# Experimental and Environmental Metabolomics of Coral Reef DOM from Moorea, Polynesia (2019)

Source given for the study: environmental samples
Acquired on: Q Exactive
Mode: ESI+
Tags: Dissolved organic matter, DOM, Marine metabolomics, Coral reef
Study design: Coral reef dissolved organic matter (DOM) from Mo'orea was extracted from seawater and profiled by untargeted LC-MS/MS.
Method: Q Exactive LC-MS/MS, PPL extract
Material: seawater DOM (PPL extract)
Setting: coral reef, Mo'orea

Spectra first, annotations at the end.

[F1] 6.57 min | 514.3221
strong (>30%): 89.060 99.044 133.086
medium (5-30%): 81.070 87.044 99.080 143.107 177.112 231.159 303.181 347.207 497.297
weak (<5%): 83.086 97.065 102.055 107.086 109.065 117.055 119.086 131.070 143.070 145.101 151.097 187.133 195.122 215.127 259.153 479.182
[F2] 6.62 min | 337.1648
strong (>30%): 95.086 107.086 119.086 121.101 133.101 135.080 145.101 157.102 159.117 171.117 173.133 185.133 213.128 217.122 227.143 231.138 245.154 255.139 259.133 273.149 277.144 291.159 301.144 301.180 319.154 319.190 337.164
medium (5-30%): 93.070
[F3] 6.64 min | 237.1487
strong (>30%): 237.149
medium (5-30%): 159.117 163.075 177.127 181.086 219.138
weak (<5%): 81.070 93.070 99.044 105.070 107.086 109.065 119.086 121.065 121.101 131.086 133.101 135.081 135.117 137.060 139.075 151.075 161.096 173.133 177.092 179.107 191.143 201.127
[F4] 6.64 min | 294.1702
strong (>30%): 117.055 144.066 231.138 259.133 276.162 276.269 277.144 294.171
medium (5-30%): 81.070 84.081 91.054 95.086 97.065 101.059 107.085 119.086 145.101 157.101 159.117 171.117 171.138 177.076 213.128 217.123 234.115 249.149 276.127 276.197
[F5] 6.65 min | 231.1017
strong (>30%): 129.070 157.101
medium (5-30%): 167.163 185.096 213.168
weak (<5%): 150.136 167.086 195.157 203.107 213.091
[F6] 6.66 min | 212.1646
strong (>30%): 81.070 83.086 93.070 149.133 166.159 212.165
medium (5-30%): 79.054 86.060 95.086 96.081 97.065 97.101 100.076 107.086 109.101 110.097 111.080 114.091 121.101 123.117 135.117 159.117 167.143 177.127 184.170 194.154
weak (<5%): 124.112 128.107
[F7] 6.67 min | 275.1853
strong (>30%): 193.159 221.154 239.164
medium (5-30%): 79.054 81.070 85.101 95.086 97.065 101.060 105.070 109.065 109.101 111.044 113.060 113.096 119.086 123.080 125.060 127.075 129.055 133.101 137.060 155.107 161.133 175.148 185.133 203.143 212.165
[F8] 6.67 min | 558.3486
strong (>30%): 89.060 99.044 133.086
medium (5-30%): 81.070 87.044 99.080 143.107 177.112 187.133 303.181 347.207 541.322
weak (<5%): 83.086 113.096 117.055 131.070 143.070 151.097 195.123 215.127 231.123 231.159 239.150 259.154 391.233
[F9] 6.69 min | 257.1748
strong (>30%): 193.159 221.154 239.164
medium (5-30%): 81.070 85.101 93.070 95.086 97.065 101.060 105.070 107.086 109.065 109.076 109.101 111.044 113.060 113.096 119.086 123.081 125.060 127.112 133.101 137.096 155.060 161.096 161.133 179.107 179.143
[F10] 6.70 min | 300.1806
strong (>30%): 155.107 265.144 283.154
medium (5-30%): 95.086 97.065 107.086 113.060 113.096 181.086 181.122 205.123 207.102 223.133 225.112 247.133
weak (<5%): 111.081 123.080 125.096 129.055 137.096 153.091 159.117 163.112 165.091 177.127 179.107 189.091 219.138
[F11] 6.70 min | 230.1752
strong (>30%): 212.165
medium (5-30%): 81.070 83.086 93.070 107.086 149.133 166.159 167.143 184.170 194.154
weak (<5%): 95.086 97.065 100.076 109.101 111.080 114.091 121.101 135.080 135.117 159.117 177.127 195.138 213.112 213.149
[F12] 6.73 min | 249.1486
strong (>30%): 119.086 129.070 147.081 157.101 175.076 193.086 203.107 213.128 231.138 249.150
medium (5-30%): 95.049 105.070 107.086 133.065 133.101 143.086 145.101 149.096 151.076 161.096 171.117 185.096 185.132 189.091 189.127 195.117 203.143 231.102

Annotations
F1 (514.3221): C23H48NO11+; most likely C23H44O11 as [M+NH4]+. No structure assigned.
Peaks:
- 81.070 C6H9+
- 87.044 C4H7O2+
- 89.060 C4H9O2+
- 99.044 C5H7O2+
- 99.080 C6H11O+
- 117.055 C5H9O3+
- 133.086 C6H13O3+
- 143.107 C8H15O2+
- 177.112 C8H17O4+
- 195.122 C8H19O5+
- 215.127 C11H19O4+
- 231.159 C12H23O4+
- 497.297 C23H45O11+ loss of NH3
F2 (337.1648): The ion is C18H25O6+.
Peaks:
- 93.070 C7H9+
- 95.086 C7H11+
- 107.086 C8H11+
- 119.086 C9H11+
- 121.101 C9H13+
- 133.101 C10H13+
- 135.080 C9H11O+
- 145.101 C11H13+
- 157.102 C12H13+
- 159.117 C12H15+
- 171.117 C13H15+
- 173.133 C13H17+
- 185.133 C14H17+
- 213.128 C15H17O+
- 217.122 C14H17O2+
- 227.143 C16H19O+
- 231.138 C15H19O2+
- 245.154 C16H21O2+ loss of C2H4O4
- 255.139 C17H19O2+ loss of CH6O4
- 259.133 C16H19O3+ loss of C2H6O3
- 273.149 C17H21O3+ loss of CH2O2 + H2O
- 277.144 C16H21O4+ loss of C2H4O2
- 291.159 C17H23O4+ loss of CH2O2
- 301.144 C18H21O4+ loss of 2 H2O
- 319.154 C18H23O5+ loss of H2O
- 337.164 C18H25O6+ (precursor)
F3 (237.1487): C14H21O3+; most likely C14H20O3 as [M+H]+. No structure assigned.
Peaks:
- 81.070 C6H9+
- 93.070 C7H9+
- 99.044 C5H7O2+
- 105.070 C8H9+
- 107.086 C8H11+
- 109.065 C7H9O+
- 119.086 C9H11+
- 121.065 C8H9O+
- 121.101 C9H13+
- 131.086 C10H11+
- 133.101 C10H13+
- 135.081 C9H11O+
- 135.117 C10H15+
- 137.060 C8H9O2+
- 139.075 C8H11O2+ loss of C6H10O
- 151.075 C9H11O2+ loss of C5H10O
- 159.117 C12H15+ loss of C2H6O3
- 161.096 C11H13O+ loss of C3H8O2
- 163.075 C10H11O2+ loss of C4H10O
- 173.133 C13H17+ loss of CH2O2 + H2O
- 177.092 C11H13O2+ loss of C3H8O
- 177.127 C12H17O+ loss of C2H4O2
- 179.107 C11H15O2+ loss of C3H6O
- 181.086 C10H13O3+ loss of C4H8
- 191.143 C13H19O+ loss of CH2O2
- 201.127 C14H17O+ loss of 2 H2O
- 219.138 C14H19O2+ loss of H2O
- 237.149 C14H21O3+ (precursor)
F4 (294.1702): The ion is C16H24NO4+.
Peaks:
- 81.070 C6H9+
- 91.054 C7H7+
- 95.086 C7H11+
- 97.065 C6H9O+
- 101.059 C5H9O2+
- 107.085 C8H11+
- 117.055 C5H9O3+
- 119.086 C9H11+
- 145.101 C11H13+
- 157.101 C12H13+
- 159.117 C12H15+
- 171.117 C13H15+
- 171.138 C10H19O2+
- 213.128 C15H17O+ loss of CH7NO3
- 217.123 C14H17O2+ loss of C2H7NO2
- 231.138 C15H19O2+ loss of CH5NO2
- 249.149 C15H21O3+ loss of CH3NO
- 259.133 C16H19O3+ loss of H2O + NH3
- 277.144 C16H21O4+ loss of NH3
- 294.171 C16H24NO4+ (precursor)
F5 (231.1017): The ion is C14H15O3+.
Peaks:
- 129.070 C10H9+
- 157.101 C12H13+ loss of C2H2O3
- 167.086 C13H11+ loss of CH2O2 + H2O
- 185.096 C13H13O+ loss of CH2O2
- 213.091 C14H13O2+ loss of H2O
F6 (212.1646): The ion is C12H22NO2+.
Peaks:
- 79.054 C6H7+
- 81.070 C6H9+
- 83.086 C6H11+
- 86.060 C4H8NO+
- 93.070 C7H9+
- 95.086 C7H11+
- 96.081 C6H10N+
- 97.065 C6H9O+
- 97.101 C7H13+
- 100.076 C5H10NO+
- 107.086 C8H11+
- 109.101 C8H13+
- 110.097 C7H12N+
- 111.080 C7H11O+
- 114.091 C6H12NO+ loss of C6H10O
- 121.101 C9H13+ loss of C3H9NO2
- 123.117 C9H15+ loss of C3H7NO2
- 124.112 C8H14N+ loss of C4H8O2
- 128.107 C7H14NO+ loss of C5H8O
- 135.117 C10H15+ loss of C2H7NO2
- 149.133 C11H17+ loss of CH5NO2
- 159.117 C12H15+ loss of 2 H2O + NH3
- 166.159 C11H20N+ loss of CH2O2
- 167.143 C11H19O+ loss of CH3NO
- 177.127 C12H17O+ loss of H2O + NH3
- 184.170 C11H22NO+ loss of CO
- 194.154 C12H20NO+ loss of H2O
- 212.165 C12H22NO2+ (precursor)
F7 (275.1853): C14H27O5+; most likely C14H26O5 as [M+H]+. No structure assigned.
Peaks:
- 79.054 C6H7+
- 81.070 C6H9+
- 85.101 C6H13+
- 95.086 C7H11+
- 97.065 C6H9O+
- 101.060 C5H9O2+
- 105.070 C8H9+
- 109.065 C7H9O+
- 109.101 C8H13+
- 111.044 C6H7O2+
- 113.060 C6H9O2+
- 113.096 C7H13O+
- 119.086 C9H11+
- 123.080 C8H11O+
- 125.060 C7H9O2+
- 127.075 C7H11O2+
- 129.055 C6H9O3+
- 133.101 C10H13+
- 137.060 C8H9O2+
- 155.107 C9H15O2+
- 161.133 C12H17+
- 175.148 C13H19+
- 185.133 C14H17+ loss of H10O5
- 193.159 C13H21O+ loss of CH6O4
- 203.143 C14H19O+ loss of H8O4
- 221.154 C14H21O2+ loss of 3 H2O
- 239.164 C14H23O3+ loss of 2 H2O
F8 (558.3486): C25H52NO12+; most likely C25H48O12 as [M+NH4]+. No structure assigned.
Peaks:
- 81.070 C6H9+
- 87.044 C4H7O2+
- 89.060 C4H9O2+
- 99.044 C5H7O2+
- 99.080 C6H11O+
- 117.055 C5H9O3+
- 133.086 C6H13O3+
- 143.107 C8H15O2+
- 177.112 C8H17O4+
- 187.133 C10H19O3+
- 195.123 C8H19O5+
- 303.181 C15H27O6+
- 541.322 C25H49O12+ loss of NH3
F9 (257.1748): The ion is C14H25O4+.
Peaks:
- 81.070 C6H9+
- 85.101 C6H13+
- 93.070 C7H9+
- 95.086 C7H11+
- 97.065 C6H9O+
- 101.060 C5H9O2+
- 105.070 C8H9+
- 107.086 C8H11+
- 109.065 C7H9O+
- 109.101 C8H13+
- 111.044 C6H7O2+
- 113.060 C6H9O2+
- 113.096 C7H13O+
- 119.086 C9H11+
- 123.081 C8H11O+
- 125.060 C7H9O2+
- 127.112 C8H15O+
- 133.101 C10H13+
- 137.096 C9H13O+
- 161.096 C11H13O+ loss of C3H12O3
- 161.133 C12H17+ loss of C2H8O4
- 179.107 C11H15O2+ loss of C3H10O2
- 179.143 C12H19O+ loss of C2H6O3
- 193.159 C13H21O+ loss of CH2O2 + H2O
- 221.154 C14H21O2+ loss of 2 H2O
- 239.164 C14H23O3+ loss of H2O
F10 (300.1806): C15H26NO5+; most likely C15H22O5 as [M+NH4]+. No structure assigned.
Peaks:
- 95.086 C7H11+
- 97.065 C6H9O+
- 107.086 C8H11+
- 113.060 C6H9O2+
- 113.096 C7H13O+
- 123.080 C8H11O+
- 125.096 C8H13O+
- 137.096 C9H13O+
- 155.107 C9H15O2+
- 181.086 C10H13O3+
- 181.122 C11H17O2+
- 205.123 C13H17O2+ loss of C2H9NO3
- 207.102 C12H15O3+ loss of C3H11NO2
- 219.138 C14H19O2+ loss of CH7NO3
- 223.133 C13H19O3+ loss of C2H7NO2
- 225.112 C12H17O4+ loss of C3H9NO
- 247.133 C15H19O3+ loss of 2 H2O + NH3
- 265.144 C15H21O4+ loss of H2O + NH3
- 283.154 C15H23O5+ loss of NH3
F11 (230.1752): C12H24NO3+; most likely C12H23NO3 as [M+H]+. No structure assigned. Class: Fatty Acyls.
Peaks:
- 81.070 C6H9+
- 83.086 C6H11+
- 93.070 C7H9+
- 107.086 C8H11+
- 121.101 C9H13+
- 149.133 C11H17+ loss of CH7NO3
- 159.117 C12H15+ loss of H9NO3
- 166.159 C11H20N+ loss of CH2O2 + H2O
- 167.143 C11H19O+ loss of CH5NO2
- 184.170 C11H22NO+ loss of CH2O2
- 194.154 C12H20NO+ loss of 2 H2O
- 212.165 C12H22NO2+ loss of H2O
Chance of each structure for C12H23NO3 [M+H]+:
- 21% 12-amino-12-oxododecanoic acid, NC(=O)CCCCCCCCCCC(=O)O (in silico)
- 79% other
F12 (249.1486): C15H21O3+; most likely C15H20O3 as [M+H]+. No structure assigned.
Peaks:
- 95.049 C6H7O+
- 105.070 C8H9+
- 107.086 C8H11+
- 119.086 C9H11+
- 129.070 C10H9+
- 133.065 C9H9O+
- 133.101 C10H13+
- 143.086 C11H11+
- 145.101 C11H13+
- 147.081 C10H11O+
- 149.096 C10H13O+
- 151.076 C9H11O2+ loss of C6H10O
- 157.101 C12H13+ loss of C3H8O3
- 161.096 C11H13O+ loss of C4H8O2
- 171.117 C13H15+ loss of C2H6O3
- 175.076 C11H11O2+ loss of C4H10O
- 185.096 C13H13O+ loss of C2H8O2
- 185.132 C14H17+ loss of CH2O2 + H2O
- 189.091 C12H13O2+ loss of C3H8O
- 189.127 C13H17O+ loss of C2H4O2
- 193.086 C11H13O3+ loss of C4H8
- 195.117 C15H15+ loss of 3 H2O
- 203.107 C13H15O2+ loss of C2H6O
- 203.143 C14H19O+ loss of CH2O2
- 213.128 C15H17O+ loss of 2 H2O
- 231.138 C15H19O2+ loss of H2O
- 249.150 C15H21O3+ (precursor)
